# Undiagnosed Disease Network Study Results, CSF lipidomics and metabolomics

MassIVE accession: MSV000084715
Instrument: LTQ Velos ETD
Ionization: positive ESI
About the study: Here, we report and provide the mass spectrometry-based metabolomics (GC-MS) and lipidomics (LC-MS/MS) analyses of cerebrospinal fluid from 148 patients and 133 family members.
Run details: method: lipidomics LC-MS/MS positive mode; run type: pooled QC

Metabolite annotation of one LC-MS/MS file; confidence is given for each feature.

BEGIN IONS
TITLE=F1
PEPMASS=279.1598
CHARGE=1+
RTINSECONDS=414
261.2220 42
243.2115 24
233.1540 26
187.1493 26
163.0740 24
151.1129 37
149.1338 21
149.0966 25
149.0240 999 C8H5O3+
137.0968 47 C9H13O+
135.1174 26 C10H15+
123.1169 27 C9H15+
121.1016 24 C9H13+
109.1013 35 C8H13+
END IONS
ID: Level 3: C16H22O4 | [M+H]+ | Dibutyl phthalate or isomer | CCCCOC(=O)c1ccccc1C(=O)OCCCC

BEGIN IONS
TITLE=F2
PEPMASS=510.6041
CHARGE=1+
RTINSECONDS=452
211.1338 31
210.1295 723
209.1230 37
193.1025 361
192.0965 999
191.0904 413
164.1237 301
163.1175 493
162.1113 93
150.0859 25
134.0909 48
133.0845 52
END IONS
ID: Not annotated.

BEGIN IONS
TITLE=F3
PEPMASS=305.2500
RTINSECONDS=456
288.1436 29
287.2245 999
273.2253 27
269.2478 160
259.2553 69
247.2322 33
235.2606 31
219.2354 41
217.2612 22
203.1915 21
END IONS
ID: No annotation.

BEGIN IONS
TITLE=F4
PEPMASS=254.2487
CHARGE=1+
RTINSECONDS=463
254.2490 999 C16H32NO+ precursor
237.2227 317 C16H29O+
219.2120 434 C16H27+
212.2384 19 C14H30N+
212.2023 16
198.1862 40 C12H24NO+
195.1758 14
184.1705 39 C11H22NO+
181.1597 26 C12H21O+
177.1647 34 C13H21+
170.1548 43 C10H20NO+
167.1439 37 C11H19O+
163.1490 90
156.1391 52 C9H18NO+
153.1282 45 C10H17O+
149.1333 130
142.1234 71 C8H16NO+
139.1125 58 C9H15O+
137.1332 54 C10H17+
135.1176 146 C10H15+
128.1077 104 C7H14NO+
125.1331 28 C9H17+
125.0967 64 C8H13O+
123.1174 73 C9H15+
121.1018 91 C9H13+
114.0918 129 C6H12NO+
111.1172 68 C8H15+
111.0809 60 C7H11O+
109.1016 72 C8H13+
107.0859 40 C8H11+
100.1123 18 C6H14N+
100.0760 75 C5H10NO+
97.1014 141 C7H13+
97.0651 44 C6H9O+
95.0858 81 C7H11+
93.0701 22 C7H9+
END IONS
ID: Likely formula C16H31NO ([M+H]+, ion C16H32NO+). Confidence 0.91.

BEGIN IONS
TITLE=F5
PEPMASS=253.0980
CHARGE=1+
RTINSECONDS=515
253.0984 204 C15H13N2O2+ precursor
236.0717 782 C15H10NO2+
210.0924 999 C14H12NO+
208.0769 87 C14H10NO+
182.0973 77 C13H12N+
180.0816 526 C13H10N+
END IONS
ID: Composition C15H13N2O2+; not identified further. Confidence 1.00.
